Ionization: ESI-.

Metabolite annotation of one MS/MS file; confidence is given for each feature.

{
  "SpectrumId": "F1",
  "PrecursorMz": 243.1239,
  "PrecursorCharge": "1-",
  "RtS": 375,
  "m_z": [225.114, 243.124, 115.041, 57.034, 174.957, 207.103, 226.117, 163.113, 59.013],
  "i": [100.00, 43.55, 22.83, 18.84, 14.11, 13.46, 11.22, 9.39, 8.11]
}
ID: Likely formula C12H20O5 ([M-H]-, ion C12H19O5-).
Peak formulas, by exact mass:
- 57.034: C3H5O-
- 59.013: C2H3O2-
- 115.041: C5H7O3-
- 163.113: C11H15O- (CH4O4 lost)
- 207.103: C12H15O3- (2 H2O lost)
- 225.114: C12H17O4- (H2O lost)
- 243.124: C12H19O5- precursor
Candidates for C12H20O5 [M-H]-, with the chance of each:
- 4-Oxododecanedioic acid, O=C(O)CCCCCCCC(=O)CCC(=O)O 0.06
- 6-Oxododecanedioic acid, O=C(O)CCCCCC(=O)CCCCC(=O)O 0.06
- something else 0.88

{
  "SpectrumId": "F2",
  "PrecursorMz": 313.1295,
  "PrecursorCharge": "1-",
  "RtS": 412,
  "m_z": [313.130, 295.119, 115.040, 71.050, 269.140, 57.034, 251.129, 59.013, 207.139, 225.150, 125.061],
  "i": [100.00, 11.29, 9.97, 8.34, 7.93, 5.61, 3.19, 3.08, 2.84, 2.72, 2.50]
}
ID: Likely formula C15H22O7 ([M-H]-, ion C15H21O7-).
Peak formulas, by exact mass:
- 57.034: C3H5O-
- 59.013: C2H3O2-
- 71.050: C4H7O-
- 115.040: C5H7O3-
- 207.139: C13H19O2-
- 225.150: C13H21O3- (C2O4 lost)
- 251.129: C14H19O4- (CH2O3 lost)
- 269.140: C14H21O5- (CO2 lost)
- 295.119: C15H19O6- (H2O lost)
- 313.130: C15H21O7- precursor
Candidates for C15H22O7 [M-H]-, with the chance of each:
- Harzianoic acid B, CC(=CCCC1(C)C(C(=O)O)CC1C(C)(O)C(=O)O)C(=O)O 0.29
- something else 0.71

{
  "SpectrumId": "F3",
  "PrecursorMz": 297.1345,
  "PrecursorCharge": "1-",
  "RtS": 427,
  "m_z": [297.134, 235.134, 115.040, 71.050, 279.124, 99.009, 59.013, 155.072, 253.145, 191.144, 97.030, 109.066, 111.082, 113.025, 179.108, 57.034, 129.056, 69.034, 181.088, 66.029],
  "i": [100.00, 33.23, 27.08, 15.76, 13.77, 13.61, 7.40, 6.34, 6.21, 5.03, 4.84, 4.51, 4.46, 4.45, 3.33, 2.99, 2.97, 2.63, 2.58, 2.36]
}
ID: Likely formula C15H22O6 ([M-H]-, ion C15H21O6-).
Peak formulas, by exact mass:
- 57.034: C3H5O-
- 59.013: C2H3O2-
- 69.034: C4H5O-
- 71.050: C4H7O-
- 97.030: C5H5O2-
- 99.009: C4H3O3-
- 109.066: C7H9O-
- 111.082: C7H11O-
- 113.025: C5H5O3-
- 115.040: C5H7O3-
- 129.056: C6H9O3-
- 155.072: C8H11O3-
- 179.108: C11H15O2-
- 181.088: C10H13O3-
- 191.144: C13H19O-
- 235.134: C14H19O3- (CH2O3 lost)
- 253.145: C14H21O4- (CO2 lost)
- 279.124: C15H19O5- (H2O lost)
- 297.134: C15H21O6- precursor
Candidates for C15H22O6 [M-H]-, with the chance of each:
- Cephalosporolide I, CC1(C)C(=O)OC2CC3(CCC(CCCC(=O)O)O3)OC21 0.09
- Cc1c(CCCC(=O)O)oc(C(O)CCCC(=O)O)c1C (in silico) 0.08
- something else 0.83

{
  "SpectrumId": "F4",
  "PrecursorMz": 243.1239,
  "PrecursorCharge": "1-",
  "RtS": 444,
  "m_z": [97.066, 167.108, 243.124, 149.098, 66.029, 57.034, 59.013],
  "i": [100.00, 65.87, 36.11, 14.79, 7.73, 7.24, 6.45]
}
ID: The ion is C12H19O5-.
Peak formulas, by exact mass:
- 57.034: C3H5O-
- 59.013: C2H3O2-
- 97.066: C6H9O-
- 149.098: C10H13O- (C2H6O4 lost)
- 167.108: C10H15O2- (C2H4O3 lost)
- 243.124: C12H19O5- precursor

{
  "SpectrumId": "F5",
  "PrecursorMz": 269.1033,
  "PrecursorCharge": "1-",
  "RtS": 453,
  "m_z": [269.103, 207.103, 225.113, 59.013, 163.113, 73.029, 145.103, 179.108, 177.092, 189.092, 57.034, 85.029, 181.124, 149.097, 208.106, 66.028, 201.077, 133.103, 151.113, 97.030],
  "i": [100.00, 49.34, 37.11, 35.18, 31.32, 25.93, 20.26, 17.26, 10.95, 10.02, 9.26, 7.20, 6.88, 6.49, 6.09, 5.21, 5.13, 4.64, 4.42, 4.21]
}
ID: Likely formula C13H18O6 ([M-H]-, ion C13H17O6-).
Peak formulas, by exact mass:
- 57.034: C3H5O-
- 59.013: C2H3O2-
- 73.029: C3H5O2-
- 85.029: C4H5O2-
- 97.030: C5H5O2-
- 133.103: C10H13-
- 145.103: C11H13-
- 149.097: C10H13O-
- 151.113: C10H15O-
- 163.113: C11H15O-
- 177.092: C11H13O2- (C2H4O4 lost)
- 179.108: C11H15O2- (C2H2O4 lost)
- 181.124: C11H17O2- (C2O4 lost)
- 189.092: C12H13O2- (CH4O4 lost)
- 201.077: C9H13O5- (C4H4O lost)
- 207.103: C12H15O3- (CH2O3 lost)
- 225.113: C12H17O4- (CO2 lost)
- 269.103: C13H17O6- precursor

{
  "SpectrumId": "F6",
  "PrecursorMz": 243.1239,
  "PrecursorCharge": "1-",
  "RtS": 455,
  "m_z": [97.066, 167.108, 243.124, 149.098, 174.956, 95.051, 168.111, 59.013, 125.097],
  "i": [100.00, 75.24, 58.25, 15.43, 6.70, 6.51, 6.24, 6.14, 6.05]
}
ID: The ion is C12H19O5-.
Peak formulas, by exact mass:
- 59.013: C2H3O2-
- 95.051: C6H7O-
- 97.066: C6H9O-
- 125.097: C8H13O-
- 149.098: C10H13O- (C2H6O4 lost)
- 167.108: C10H15O2- (C2H4O3 lost)
- 243.124: C12H19O5- precursor

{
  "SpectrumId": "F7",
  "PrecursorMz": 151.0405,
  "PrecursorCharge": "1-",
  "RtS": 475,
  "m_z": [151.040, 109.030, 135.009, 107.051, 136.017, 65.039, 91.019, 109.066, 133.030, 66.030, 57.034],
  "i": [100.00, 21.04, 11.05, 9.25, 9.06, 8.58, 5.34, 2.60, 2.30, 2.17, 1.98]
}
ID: The ion is C8H7O3-.
Peak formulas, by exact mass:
- 65.039: C5H5- (C3H2O3 lost)
- 107.051: C7H7O- (CO2 lost)
- 109.030: C6H5O2- (C2H2O lost)
- 133.030: C8H5O2- (H2O lost)
- 136.017: C7H4O3-•
- 151.040: C8H7O3- precursor

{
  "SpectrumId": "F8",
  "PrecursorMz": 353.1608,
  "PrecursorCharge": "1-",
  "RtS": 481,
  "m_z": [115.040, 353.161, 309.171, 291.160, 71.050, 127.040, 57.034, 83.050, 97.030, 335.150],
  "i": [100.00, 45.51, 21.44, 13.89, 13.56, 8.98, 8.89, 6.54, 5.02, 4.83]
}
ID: Likely formula C18H26O7 ([M-H]-, ion C18H25O7-).
Peak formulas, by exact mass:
- 57.034: C3H5O-
- 71.050: C4H7O-
- 83.050: C5H7O-
- 97.030: C5H5O2-
- 115.040: C5H7O3-
- 127.040: C6H7O3-
- 291.160: C17H23O4- (CH2O3 lost)
- 309.171: C17H25O5- (CO2 lost)
- 335.150: C18H23O6- (H2O lost)
- 353.161: C18H25O7- precursor
Candidates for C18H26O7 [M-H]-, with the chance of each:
- O=C(O)CC=CCC1C(O)CC(=O)C1CCC(=O)CCCCC(=O)O 0.09
- O=C(O)CCCC=CCC1C(=O)CC(O)C1CCC(=O)CCC(=O)O (in silico) 0.06
- something else 0.85

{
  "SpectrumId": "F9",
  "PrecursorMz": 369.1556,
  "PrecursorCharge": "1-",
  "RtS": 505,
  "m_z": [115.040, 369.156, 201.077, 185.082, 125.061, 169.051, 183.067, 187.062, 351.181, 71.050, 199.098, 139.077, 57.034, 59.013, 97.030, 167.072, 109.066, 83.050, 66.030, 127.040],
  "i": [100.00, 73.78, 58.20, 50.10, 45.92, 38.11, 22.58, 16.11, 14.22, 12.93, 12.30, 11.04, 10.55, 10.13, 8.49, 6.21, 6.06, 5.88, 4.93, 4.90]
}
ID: The ion is C18H25O8-.
Peak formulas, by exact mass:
- 57.034: C3H5O-
- 59.013: C2H3O2-
- 71.050: C4H7O-
- 83.050: C5H7O-
- 97.030: C5H5O2-
- 109.066: C7H9O-
- 115.040: C5H7O3-
- 127.040: C6H7O3-
- 139.077: C8H11O2-
- 167.072: C9H11O3-
- 169.051: C8H9O4-
- 183.067: C9H11O4-
- 185.082: C9H13O4-
- 187.062: C8H11O5-
- 199.098: C10H15O4-
- 201.077: C9H13O5-
- 369.156: C18H25O8- precursor

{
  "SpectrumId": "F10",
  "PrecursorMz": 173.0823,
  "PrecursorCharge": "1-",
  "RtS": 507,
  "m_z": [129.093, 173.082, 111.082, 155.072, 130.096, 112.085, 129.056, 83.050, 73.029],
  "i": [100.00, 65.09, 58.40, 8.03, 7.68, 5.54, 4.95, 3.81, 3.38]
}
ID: Likely formula C8H14O4 ([M-H]-, ion C8H13O4-).
Peak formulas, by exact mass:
- 111.082: C7H11O- (CH2O3 lost)
- 129.056: C6H9O3- (C2H4O lost)
- 129.093: C7H13O2- (CO2 lost)
- 155.072: C8H11O3- (H2O lost)
- 173.082: C8H13O4- precursor
Candidates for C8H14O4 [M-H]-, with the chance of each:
- 2-Propylglutaric acid, CCCC(CCC(=O)O)C(=O)O 0.14
- something else 0.86

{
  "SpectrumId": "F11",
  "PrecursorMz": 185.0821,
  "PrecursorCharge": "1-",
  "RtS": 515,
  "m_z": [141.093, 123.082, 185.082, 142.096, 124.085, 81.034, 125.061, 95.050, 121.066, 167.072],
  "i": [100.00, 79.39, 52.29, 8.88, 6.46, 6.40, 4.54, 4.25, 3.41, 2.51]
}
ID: The ion is C9H13O4-.
Peak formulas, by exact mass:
- 81.034: C5H5O-
- 95.050: C6H7O- (C3H6O3 lost)
- 123.082: C8H11O- (CH2O3 lost)
- 141.093: C8H13O2- (CO2 lost)
- 185.082: C9H13O4- precursor

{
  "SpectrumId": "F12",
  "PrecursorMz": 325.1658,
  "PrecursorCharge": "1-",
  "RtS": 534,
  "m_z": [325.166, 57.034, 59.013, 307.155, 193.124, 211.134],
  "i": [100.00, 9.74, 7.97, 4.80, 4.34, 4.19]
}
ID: The ion is C17H25O6-.
Peak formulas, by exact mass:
- 57.034: C3H5O-
- 59.013: C2H3O2-
- 193.124: C12H17O2-
- 211.134: C12H19O3-
- 307.155: C17H23O5- (H2O lost)
- 325.166: C17H25O6- precursor
Candidates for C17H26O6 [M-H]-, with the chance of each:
- CC(=O)OC1C2OC(=O)C(C)C2CC(=O)C(C)CCCC1(C)O 0.09
- CC(=O)OC1C2C(CC3(C)C(O)CCC(C)(O)C13)OC(=O)C2C 0.06
- something else 0.85

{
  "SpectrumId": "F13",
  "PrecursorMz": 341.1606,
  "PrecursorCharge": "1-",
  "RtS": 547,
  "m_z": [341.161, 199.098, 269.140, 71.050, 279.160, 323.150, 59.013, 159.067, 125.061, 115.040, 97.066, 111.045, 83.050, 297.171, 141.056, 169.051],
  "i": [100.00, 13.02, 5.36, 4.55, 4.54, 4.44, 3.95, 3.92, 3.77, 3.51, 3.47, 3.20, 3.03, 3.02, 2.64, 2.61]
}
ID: Likely formula C17H26O7 ([M-H]-, ion C17H25O7-).
Peak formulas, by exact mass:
- 59.013: C2H3O2-
- 71.050: C4H7O-
- 83.050: C5H7O-
- 97.066: C6H9O-
- 111.045: C6H7O2-
- 115.040: C5H7O3-
- 141.056: C7H9O3-
- 159.067: C7H11O4-
- 169.051: C8H9O4-
- 199.098: C10H15O4-
- 269.140: C14H21O5- (C3H4O2 lost)
- 279.160: C16H23O4- (CH2O3 lost)
- 297.171: C16H25O5- (CO2 lost)
- 323.150: C17H23O6- (H2O lost)
- 341.161: C17H25O7- precursor
Candidates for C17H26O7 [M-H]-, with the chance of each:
- CC(=CC(=O)O)CC1OCC2CC(=O)C(C(C)C(C)O)OC2C1O 0.32
- something else 0.68

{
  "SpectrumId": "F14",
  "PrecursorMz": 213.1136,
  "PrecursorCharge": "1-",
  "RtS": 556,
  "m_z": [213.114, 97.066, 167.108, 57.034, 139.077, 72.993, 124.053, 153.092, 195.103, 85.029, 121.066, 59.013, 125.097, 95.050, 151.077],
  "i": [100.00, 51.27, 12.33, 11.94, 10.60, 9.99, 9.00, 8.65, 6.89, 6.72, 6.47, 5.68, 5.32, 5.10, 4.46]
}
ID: The ion is C11H17O4-.
Peak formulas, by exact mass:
- 57.034: C3H5O-
- 59.013: C2H3O2-
- 72.993: C2HO3-
- 85.029: C4H5O2-
- 95.050: C6H7O-
- 97.066: C6H9O-
- 121.066: C8H9O- (C3H8O3 lost)
- 124.053: C7H8O2-•
- 125.097: C8H13O- (C3H4O3 lost)
- 139.077: C8H11O2- (C3H6O2 lost)
- 151.077: C9H11O2- (C2H6O2 lost)
- 153.092: C9H13O2- (C2H4O2 lost)
- 167.108: C10H15O2- (CH2O2 lost)
- 195.103: C11H15O3- (H2O lost)
- 213.114: C11H17O4- precursor

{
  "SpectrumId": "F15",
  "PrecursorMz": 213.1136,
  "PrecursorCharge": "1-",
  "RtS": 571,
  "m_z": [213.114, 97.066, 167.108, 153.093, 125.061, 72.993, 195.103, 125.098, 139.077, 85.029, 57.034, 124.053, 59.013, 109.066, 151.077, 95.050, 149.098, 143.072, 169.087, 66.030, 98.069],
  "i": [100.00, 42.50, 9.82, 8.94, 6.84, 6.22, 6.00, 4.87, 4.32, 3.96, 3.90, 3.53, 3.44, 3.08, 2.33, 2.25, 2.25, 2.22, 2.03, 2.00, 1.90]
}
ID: The ion is C11H17O4-.
Peak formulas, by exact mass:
- 57.034: C3H5O-
- 59.013: C2H3O2-
- 72.993: C2HO3-
- 85.029: C4H5O2-
- 95.050: C6H7O-
- 97.066: C6H9O-
- 109.066: C7H9O-
- 125.098: C8H13O- (C3H4O3 lost)
- 139.077: C8H11O2- (C3H6O2 lost)
- 143.072: C7H11O3- (C4H6O lost)
- 149.098: C10H13O- (CH2O2 + H2O lost)
- 151.077: C9H11O2- (C2H6O2 lost)
- 153.093: C9H13O2- (C2H4O2 lost)
- 167.108: C10H15O2- (CH2O2 lost)
- 169.087: C9H13O3- (C2H4O lost)
- 195.103: C11H15O3- (H2O lost)
- 213.114: C11H17O4- precursor

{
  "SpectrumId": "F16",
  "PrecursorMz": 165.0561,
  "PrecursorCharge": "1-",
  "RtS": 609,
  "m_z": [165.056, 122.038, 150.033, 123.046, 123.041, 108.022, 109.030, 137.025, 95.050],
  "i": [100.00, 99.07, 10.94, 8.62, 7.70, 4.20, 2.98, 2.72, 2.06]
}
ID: The ion is C9H9O3-.
Peak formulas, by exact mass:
- 122.038: C7H6O2-•
- 123.046: C7H7O2- (C2H2O lost)
- 150.033: C8H6O3-•
- 165.056: C9H9O3- precursor

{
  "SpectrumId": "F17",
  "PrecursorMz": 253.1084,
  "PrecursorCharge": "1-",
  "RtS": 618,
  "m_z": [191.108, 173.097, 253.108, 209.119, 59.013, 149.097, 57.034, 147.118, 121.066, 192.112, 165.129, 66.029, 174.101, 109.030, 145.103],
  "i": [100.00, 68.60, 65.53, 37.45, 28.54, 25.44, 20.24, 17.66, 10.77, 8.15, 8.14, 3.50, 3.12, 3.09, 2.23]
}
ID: Likely formula C13H18O5 ([M-H]-, ion C13H17O5-).
Peak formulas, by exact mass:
- 57.034: C3H5O-
- 59.013: C2H3O2-
- 121.066: C8H9O-
- 147.118: C11H15-
- 149.097: C10H13O-
- 165.129: C11H17O- (C2O4 lost)
- 173.097: C12H13O- (CH4O4 lost)
- 191.108: C12H15O2- (CH2O3 lost)
- 209.119: C12H17O3- (CO2 lost)
- 253.108: C13H17O5- precursor
Candidates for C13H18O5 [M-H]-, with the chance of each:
- O=C(O)CCC=CCC1C2CCC(O2)C1C(=O)O 0.36
- CC12CCC3CCCC4CC(=O)OC(O1)C34OO2 0.13
- something else 0.51

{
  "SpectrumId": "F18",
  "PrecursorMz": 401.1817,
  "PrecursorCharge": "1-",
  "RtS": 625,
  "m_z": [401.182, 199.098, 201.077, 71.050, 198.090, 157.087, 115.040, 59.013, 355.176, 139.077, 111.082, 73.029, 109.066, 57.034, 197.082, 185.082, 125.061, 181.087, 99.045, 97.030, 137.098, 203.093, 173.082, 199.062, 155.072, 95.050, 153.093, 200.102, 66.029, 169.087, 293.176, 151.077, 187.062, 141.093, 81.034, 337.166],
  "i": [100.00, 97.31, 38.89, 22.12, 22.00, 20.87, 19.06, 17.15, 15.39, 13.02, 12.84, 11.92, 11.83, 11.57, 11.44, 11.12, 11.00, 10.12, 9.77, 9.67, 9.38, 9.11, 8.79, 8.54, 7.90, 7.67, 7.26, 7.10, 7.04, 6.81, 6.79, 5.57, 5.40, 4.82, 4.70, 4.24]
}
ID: The ion is C19H29O9-.
Peak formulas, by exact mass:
- 57.034: C3H5O-
- 59.013: C2H3O2-
- 71.050: C4H7O-
- 73.029: C3H5O2-
- 81.034: C5H5O-
- 95.050: C6H7O-
- 97.030: C5H5O2-
- 99.045: C5H7O2-
- 109.066: C7H9O-
- 111.082: C7H11O-
- 115.040: C5H7O3-
- 137.098: C9H13O-
- 139.077: C8H11O2-
- 141.093: C8H13O2-
- 151.077: C9H11O2-
- 153.093: C9H13O2-
- 155.072: C8H11O3-
- 157.087: C8H13O3-
- 169.087: C9H13O3-
- 173.082: C8H13O4-
- 181.087: C10H13O3-
- 185.082: C9H13O4-
- 187.062: C8H11O5-
- 197.082: C10H13O4-
- 198.090: C10H14O4-•
- 199.062: C9H11O5-
- 199.098: C10H15O4-
- 201.077: C9H13O5-
- 203.093: C9H15O5-
- 293.176: C17H25O4-
- 337.166: C18H25O6- (CH2O2 + H2O lost)
- 355.176: C18H27O7- (CH2O2 lost)
- 401.182: C19H29O9- precursor
